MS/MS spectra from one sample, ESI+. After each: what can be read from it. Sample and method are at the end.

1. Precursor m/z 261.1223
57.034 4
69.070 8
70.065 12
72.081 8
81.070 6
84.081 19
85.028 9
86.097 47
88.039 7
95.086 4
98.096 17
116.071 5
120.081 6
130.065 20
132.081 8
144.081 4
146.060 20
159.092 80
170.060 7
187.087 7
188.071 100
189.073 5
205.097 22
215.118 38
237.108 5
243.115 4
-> Level 3: C14H16N2O3 | [M+H]+ | CCC(=O)NC(Cc1c[nH]c2ccccc12)C(=O)O or isomer. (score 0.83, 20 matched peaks). Observed at 3.2 min.
Peak formulas, by exact mass: 215.118 C13H15N2O+; 205.097 C11H13N2O2+; 188.071 C11H10NO2+; 187.087 C11H11N2O+; 170.060 C11H8NO+; 159.092 C10H11N2+; 146.060 C9H8NO+; 144.081 C10H10N+; 132.081 C9H10N+; 130.065 C9H8N+; 120.081 C8H10N+; 88.039 C3H6NO2+; 86.097 C5H12N+; 84.081 C5H10N+; 72.081 C4H10N+; 70.065 C4H8N+; 57.034 C3H5O+

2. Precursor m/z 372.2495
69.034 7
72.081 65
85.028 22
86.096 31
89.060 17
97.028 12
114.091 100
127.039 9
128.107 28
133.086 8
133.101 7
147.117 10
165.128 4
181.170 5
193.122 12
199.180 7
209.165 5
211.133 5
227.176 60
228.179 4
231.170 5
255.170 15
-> C18H34N3O5+; most likely C18H33N3O5 as [M+H]+. No structure assigned. Estimated probability 0.94. Observed at 3.3 min.
Peak formulas, by exact mass: 255.170 C13H23N2O3+; 231.170 C11H23N2O3+; 227.176 C12H23N2O2+; 211.133 C12H19O3+; 209.165 C12H21N2O+; 199.180 C11H23N2O+; 193.122 C12H17O2+; 181.170 C11H21N2+; 165.128 C11H17O+; 147.117 C11H15+; 128.107 C7H14NO+; 127.039 C6H7O3+; 114.091 C6H12NO+; 97.028 C5H5O2+; 86.096 C5H12N+; 85.028 C4H5O2+; 72.081 C4H10N+; 69.034 C4H5O+

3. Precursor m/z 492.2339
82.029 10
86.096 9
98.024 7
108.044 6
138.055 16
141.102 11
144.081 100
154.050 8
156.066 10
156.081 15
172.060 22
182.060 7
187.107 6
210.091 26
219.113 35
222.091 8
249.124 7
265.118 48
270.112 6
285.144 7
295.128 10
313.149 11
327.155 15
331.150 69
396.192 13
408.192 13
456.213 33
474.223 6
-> C24H34N3O8+; most likely C24H33N3O8 as [M+H]+. No structure assigned. Estimated probability 0.92. Observed at 3.4 min.
Peak formulas, by exact mass: 474.223 C24H32N3O7+; 456.213 C24H30N3O6+; 408.192 C23H26N3O4+; 396.192 C22H26N3O4+; 331.150 C14H23N2O7+; 327.155 C15H23N2O6+; 295.128 C14H19N2O5+; 285.144 C13H21N2O5+; 270.112 C16H16NO3+; 265.118 C13H17N2O4+; 249.124 C13H17N2O3+; 222.091 C15H12NO+; 219.113 C12H15N2O2+; 210.091 C14H12NO+; 187.107 C8H15N2O3+; 182.060 C12H8NO+; 172.060 C7H10NO4+; 156.081 C11H10N+; 156.066 C7H10NO3+; 154.050 C7H8NO3+; 144.081 C10H10N+; 141.102 C7H13N2O+; 138.055 C7H8NO2+; 108.044 C6H6NO+; 98.024 C4H4NO2+; 86.096 C5H12N+; 82.029 C4H4NO+

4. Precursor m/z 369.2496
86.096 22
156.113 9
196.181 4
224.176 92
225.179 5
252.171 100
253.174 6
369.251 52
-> The ion is C18H33N4O4+. This ion alone may not settle the call. Estimated probability 0.94. Observed at 3.5 min.
Peak formulas, by exact mass: 369.251 C18H33N4O4+ (precursor); 252.171 C13H22N3O2+; 224.176 C12H22N3O+; 196.181 C11H22N3+; 156.113 C7H14N3O+; 86.096 C5H12N+

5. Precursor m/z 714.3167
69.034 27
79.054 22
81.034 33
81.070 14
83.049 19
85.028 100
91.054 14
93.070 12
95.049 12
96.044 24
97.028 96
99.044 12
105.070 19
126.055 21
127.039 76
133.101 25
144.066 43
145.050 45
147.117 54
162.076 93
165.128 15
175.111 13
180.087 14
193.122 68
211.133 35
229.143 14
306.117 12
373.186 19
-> Ion formula probably C30H52NO18+. Estimated probability 0.76. Observed at 3.5 min.
Peak formulas, by exact mass: 373.186 C18H29O8+; 306.117 C12H20NO8+; 229.143 C12H21O4+; 211.133 C12H19O3+; 193.122 C12H17O2+; 180.087 C6H14NO5+; 175.111 C12H15O+; 165.128 C11H17O+; 162.076 C6H12NO4+; 147.117 C11H15+; 145.050 C6H9O4+; 144.066 C6H10NO3+; 127.039 C6H7O3+; 126.055 C6H8NO2+; 105.070 C8H9+; 99.044 C5H7O2+; 97.028 C5H5O2+; 96.044 C5H6NO+; 95.049 C6H7O+; 93.070 C7H9+; 91.054 C7H7+; 85.028 C4H5O2+; 83.049 C5H7O+; 81.070 C6H9+; 81.034 C5H5O+; 79.054 C6H7+; 69.034 C4H5O+

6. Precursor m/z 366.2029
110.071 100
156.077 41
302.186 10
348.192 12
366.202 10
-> C18H28N3O5+; most likely C18H27N3O5 as [M+H]+. No structure assigned. Estimated probability 0.98. Observed at 3.7 min.
Peak formulas, by exact mass: 366.202 C18H28N3O5+ (precursor); 348.192 C18H26N3O4+; 302.186 C17H24N3O2+; 156.077 C6H10N3O2+; 110.071 C5H8N3+

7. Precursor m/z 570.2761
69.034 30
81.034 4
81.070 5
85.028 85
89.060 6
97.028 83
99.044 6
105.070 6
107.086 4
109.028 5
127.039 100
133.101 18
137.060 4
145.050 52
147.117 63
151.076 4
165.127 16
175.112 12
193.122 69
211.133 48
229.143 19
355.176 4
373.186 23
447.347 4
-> C24H44NO14+; most likely C24H40O14 as [M+NH4]+. No structure assigned. Estimated probability 0.99. Observed at 3.7 min.
Peak formulas, by exact mass: 373.186 C18H29O8+; 229.143 C12H21O4+; 211.133 C12H19O3+; 193.122 C12H17O2+; 175.112 C12H15O+; 165.127 C11H17O+; 151.076 C9H11O2+; 147.117 C11H15+; 145.050 C6H9O4+; 137.060 C8H9O2+; 127.039 C6H7O3+; 109.028 C6H5O2+; 107.086 C8H11+; 105.070 C8H9+; 99.044 C5H7O2+; 97.028 C5H5O2+; 89.060 C4H9O2+; 85.028 C4H5O2+; 81.070 C6H9+; 81.034 C5H5O+; 69.034 C4H5O+

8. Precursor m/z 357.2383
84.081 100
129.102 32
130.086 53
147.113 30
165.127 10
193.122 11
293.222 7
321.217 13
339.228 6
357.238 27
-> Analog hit: FA 10:1 amide of lysine | [M+H]+ | delta +58.0055 | +C2H2O2. Likely C18H32N2O5, observed as [M+H]+. Treat the relationship as a lead only. Observed at 3.7 min.
Peak formulas, by exact mass: 357.238 C18H33N2O5+ (precursor); 339.228 C18H31N2O4+; 321.217 C18H29N2O3+; 193.122 C12H17O2+; 147.113 C6H15N2O2+; 130.086 C6H12NO2+; 129.102 C6H13N2O+; 84.081 C5H10N+

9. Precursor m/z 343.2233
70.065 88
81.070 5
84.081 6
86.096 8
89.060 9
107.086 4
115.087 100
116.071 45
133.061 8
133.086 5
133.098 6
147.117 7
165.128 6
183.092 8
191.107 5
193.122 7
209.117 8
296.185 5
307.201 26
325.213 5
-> C17H31N2O5+; most likely C17H30N2O5 as [M+H]+. No structure assigned. Estimated probability 0.98. Observed at 3.8 min.
Peak formulas, by exact mass: 325.213 C17H29N2O4+; 307.201 C17H27N2O3+; 296.185 C16H26NO4+; 209.117 C12H17O3+; 193.122 C12H17O2+; 183.092 C12H11N2+; 165.128 C11H17O+; 147.117 C11H15+; 133.061 C4H9N2O3+; 116.071 C5H10NO2+; 115.087 C5H11N2O+; 107.086 C8H11+; 86.096 C5H12N+; 84.081 C5H10N+; 81.070 C6H9+; 70.065 C4H8N+

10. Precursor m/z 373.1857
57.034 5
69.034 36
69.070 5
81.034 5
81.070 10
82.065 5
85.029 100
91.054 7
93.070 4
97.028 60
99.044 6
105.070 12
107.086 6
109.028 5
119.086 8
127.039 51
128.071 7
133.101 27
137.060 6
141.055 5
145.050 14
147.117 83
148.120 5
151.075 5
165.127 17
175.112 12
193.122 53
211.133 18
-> The ion is C18H29O8+. Estimated probability 0.99. Observed at 3.8 min.
Peak formulas, by exact mass: 211.133 C12H19O3+; 193.122 C12H17O2+; 175.112 C12H15O+; 165.127 C11H17O+; 151.075 C9H11O2+; 147.117 C11H15+; 145.050 C6H9O4+; 141.055 C7H9O3+; 137.060 C8H9O2+; 127.039 C6H7O3+; 119.086 C9H11+; 109.028 C6H5O2+; 107.086 C8H11+; 105.070 C8H9+; 99.044 C5H7O2+; 97.028 C5H5O2+; 93.070 C7H9+; 91.054 C7H7+; 85.029 C4H5O2+; 81.070 C6H9+; 81.034 C5H5O+; 69.070 C5H9+; 69.034 C4H5O+; 57.034 C3H5O+

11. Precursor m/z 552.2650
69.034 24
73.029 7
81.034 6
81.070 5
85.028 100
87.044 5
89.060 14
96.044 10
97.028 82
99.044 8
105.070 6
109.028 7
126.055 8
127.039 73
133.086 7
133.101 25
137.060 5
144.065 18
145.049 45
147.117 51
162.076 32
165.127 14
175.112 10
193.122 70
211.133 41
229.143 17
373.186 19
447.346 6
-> The ion is C24H42NO13+. Estimated probability 1.00. Observed at 3.9 min.
Peak formulas, by exact mass: 373.186 C18H29O8+; 229.143 C12H21O4+; 211.133 C12H19O3+; 193.122 C12H17O2+; 175.112 C12H15O+; 165.127 C11H17O+; 162.076 C6H12NO4+; 147.117 C11H15+; 145.049 C6H9O4+; 137.060 C8H9O2+; 127.039 C6H7O3+; 109.028 C6H5O2+; 105.070 C8H9+; 99.044 C5H7O2+; 97.028 C5H5O2+; 89.060 C4H9O2+; 87.044 C4H7O2+; 85.028 C4H5O2+; 81.070 C6H9+; 81.034 C5H5O+; 73.029 C3H5O2+; 69.034 C4H5O+

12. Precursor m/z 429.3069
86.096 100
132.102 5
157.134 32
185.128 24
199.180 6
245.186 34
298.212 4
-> C21H41N4O5+; most likely C21H40N4O5 as [M+H]+. No structure assigned. Estimated probability 0.98. Observed at 3.9 min.
Peak formulas, by exact mass: 298.212 C15H28N3O3+; 245.186 C12H25N2O3+; 199.180 C11H23N2O+; 185.128 C9H17N2O2+; 157.134 C8H17N2O+; 132.102 C6H14NO2+; 86.096 C5H12N+

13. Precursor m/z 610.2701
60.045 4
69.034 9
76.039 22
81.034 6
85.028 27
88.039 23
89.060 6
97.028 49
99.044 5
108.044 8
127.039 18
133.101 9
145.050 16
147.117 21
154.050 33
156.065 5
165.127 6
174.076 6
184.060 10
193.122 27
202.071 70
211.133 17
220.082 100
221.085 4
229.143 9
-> The ion is C26H44NO15+. Estimated probability 0.98. Observed at 3.9 min.
Peak formulas, by exact mass: 229.143 C12H21O4+; 220.082 C8H14NO6+; 211.133 C12H19O3+; 202.071 C8H12NO5+; 193.122 C12H17O2+; 184.060 C8H10NO4+; 174.076 C7H12NO4+; 165.127 C11H17O+; 156.065 C7H10NO3+; 154.050 C7H8NO3+; 147.117 C11H15+; 145.050 C6H9O4+; 127.039 C6H7O3+; 108.044 C6H6NO+; 99.044 C5H7O2+; 97.028 C5H5O2+; 89.060 C4H9O2+; 88.039 C3H6NO2+; 85.028 C4H5O2+; 81.034 C5H5O+; 76.039 C2H6NO2+; 69.034 C4H5O+; 60.045 C2H6NO+

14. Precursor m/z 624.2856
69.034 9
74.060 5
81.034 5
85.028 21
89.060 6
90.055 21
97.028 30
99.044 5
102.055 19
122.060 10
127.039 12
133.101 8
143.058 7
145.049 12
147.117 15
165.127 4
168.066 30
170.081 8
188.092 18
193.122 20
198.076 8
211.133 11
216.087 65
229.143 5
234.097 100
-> The ion is C27H46NO15+. Estimated probability 0.96. Observed at 4.0 min.
Peak formulas, by exact mass: 234.097 C9H16NO6+; 229.143 C12H21O4+; 216.087 C9H14NO5+; 211.133 C12H19O3+; 198.076 C9H12NO4+; 193.122 C12H17O2+; 188.092 C8H14NO4+; 170.081 C8H12NO3+; 168.066 C8H10NO3+; 165.127 C11H17O+; 147.117 C11H15+; 145.049 C6H9O4+; 127.039 C6H7O3+; 122.060 C7H8NO+; 102.055 C4H8NO2+; 99.044 C5H7O2+; 97.028 C5H5O2+; 90.055 C3H8NO2+; 89.060 C4H9O2+; 85.028 C4H5O2+; 81.034 C5H5O+; 74.060 C3H8NO+; 69.034 C4H5O+

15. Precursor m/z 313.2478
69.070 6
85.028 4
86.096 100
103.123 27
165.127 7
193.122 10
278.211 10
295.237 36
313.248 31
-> The ion is C17H33N2O3+. Estimated probability 0.98. Observed at 4.0 min.
Peak formulas, by exact mass: 313.248 C17H33N2O3+ (precursor); 295.237 C17H31N2O2+; 278.211 C17H28NO2+; 165.127 C11H17O+; 103.123 C5H15N2+; 86.096 C5H12N+; 85.028 C4H5O2+; 69.070 C5H9+

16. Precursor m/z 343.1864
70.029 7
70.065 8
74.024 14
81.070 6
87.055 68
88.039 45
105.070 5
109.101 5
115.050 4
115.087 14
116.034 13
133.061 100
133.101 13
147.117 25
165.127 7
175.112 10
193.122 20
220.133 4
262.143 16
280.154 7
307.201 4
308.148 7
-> C16H27N2O6+; most likely C16H26N2O6 as [M+H]+. No structure assigned. Estimated probability 0.93. Observed at 4.0 min.
Peak formulas, by exact mass: 308.148 C16H22NO5+; 280.154 C15H22NO4+; 262.143 C15H20NO3+; 220.133 C13H18NO2+; 193.122 C12H17O2+; 175.112 C12H15O+; 165.127 C11H17O+; 147.117 C11H15+; 133.061 C4H9N2O3+; 116.034 C4H6NO3+; 115.087 C5H11N2O+; 115.050 C4H7N2O2+; 109.101 C8H13+; 105.070 C8H9+; 88.039 C3H6NO2+; 87.055 C3H7N2O+; 81.070 C6H9+; 74.024 C2H4NO2+; 70.065 C4H8N+; 70.029 C3H4NO+

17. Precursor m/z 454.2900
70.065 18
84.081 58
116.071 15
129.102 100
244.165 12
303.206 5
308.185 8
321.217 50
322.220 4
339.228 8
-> C23H40N3O6+; most likely C23H39N3O6 as [M+H]+. No structure assigned. Estimated probability 0.92. Observed at 4.0 min.
Peak formulas, by exact mass: 339.228 C18H31N2O4+; 321.217 C18H29N2O3+; 308.185 C17H26NO4+; 303.206 C18H27N2O2+; 244.165 C11H22N3O3+; 129.102 C6H13N2O+; 116.071 C5H10NO2+; 84.081 C5H10N+; 70.065 C4H8N+

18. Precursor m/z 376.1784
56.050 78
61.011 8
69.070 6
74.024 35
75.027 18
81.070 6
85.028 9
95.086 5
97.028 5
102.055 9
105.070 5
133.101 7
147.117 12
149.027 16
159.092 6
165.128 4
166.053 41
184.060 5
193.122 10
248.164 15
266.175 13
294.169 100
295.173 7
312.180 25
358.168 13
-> C17H30NO6S+; most likely C17H29NO6S as [M+H]+. No structure assigned. Estimated probability 0.94. Observed at 4.0 min.
Peak formulas, by exact mass: 358.168 C17H28NO5S+; 312.180 C16H26NO5+; 294.169 C16H24NO4+; 266.175 C15H24NO3+; 248.164 C15H22NO2+; 193.122 C12H17O2+; 184.060 C8H10NO4+; 166.053 C5H12NO3S+; 165.128 C11H17O+; 149.027 C5H9O3S+; 147.117 C11H15+; 105.070 C8H9+; 102.055 C4H8NO2+; 97.028 C5H5O2+; 95.086 C7H11+; 85.028 C4H5O2+; 81.070 C6H9+; 75.027 C3H7S+; 74.024 C2H4NO2+; 69.070 C5H9+; 61.011 C2H5S+; 56.050 C3H6N+

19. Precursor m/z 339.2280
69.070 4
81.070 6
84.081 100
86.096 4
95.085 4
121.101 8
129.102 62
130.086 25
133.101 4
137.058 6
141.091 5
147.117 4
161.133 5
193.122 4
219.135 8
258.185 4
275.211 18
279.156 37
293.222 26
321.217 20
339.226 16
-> The ion is C18H31N2O4+. Estimated probability 0.99. Observed at 4.0 min.
Peak formulas, by exact mass: 339.226 C18H31N2O4+ (precursor); 321.217 C18H29N2O3+; 293.222 C17H29N2O2+; 275.211 C17H27N2O+; 258.185 C17H24NO+; 193.122 C12H17O2+; 161.133 C12H17+; 147.117 C11H15+; 141.091 C8H13O2+; 130.086 C6H12NO2+; 129.102 C6H13N2O+; 121.101 C9H13+; 95.085 C7H11+; 86.096 C5H12N+; 84.081 C5H10N+; 81.070 C6H9+; 69.070 C5H9+

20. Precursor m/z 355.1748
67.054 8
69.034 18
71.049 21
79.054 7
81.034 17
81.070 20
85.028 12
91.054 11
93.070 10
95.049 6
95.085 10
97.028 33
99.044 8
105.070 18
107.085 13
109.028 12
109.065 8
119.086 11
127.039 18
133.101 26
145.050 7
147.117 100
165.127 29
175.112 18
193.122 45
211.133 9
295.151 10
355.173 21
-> The ion is C18H27O7+. Estimated probability 0.99. Observed at 4.1 min.
Peak formulas, by exact mass: 355.173 C18H27O7+ (precursor); 211.133 C12H19O3+; 193.122 C12H17O2+; 175.112 C12H15O+; 165.127 C11H17O+; 147.117 C11H15+; 145.050 C6H9O4+; 127.039 C6H7O3+; 119.086 C9H11+; 109.065 C7H9O+; 109.028 C6H5O2+; 107.085 C8H11+; 105.070 C8H9+; 99.044 C5H7O2+; 97.028 C5H5O2+; 95.085 C7H11+; 95.049 C6H7O+; 93.070 C7H9+; 91.054 C7H7+; 85.028 C4H5O2+; 81.070 C6H9+; 81.034 C5H5O+; 79.054 C6H7+; 71.049 C4H7O+; 69.034 C4H5O+; 67.054 C5H7+

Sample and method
Organism or sample type: Homo sapiens
Acquired on: Q Exactive
Study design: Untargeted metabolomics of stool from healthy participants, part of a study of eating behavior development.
Extract: ethanol-water (9:1)
Clinical group: healthy
Material: stool
Method: C18 RP-UHPLC, Q Exactive, positive mode
Project: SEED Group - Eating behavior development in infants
Keywords: Metabolomics
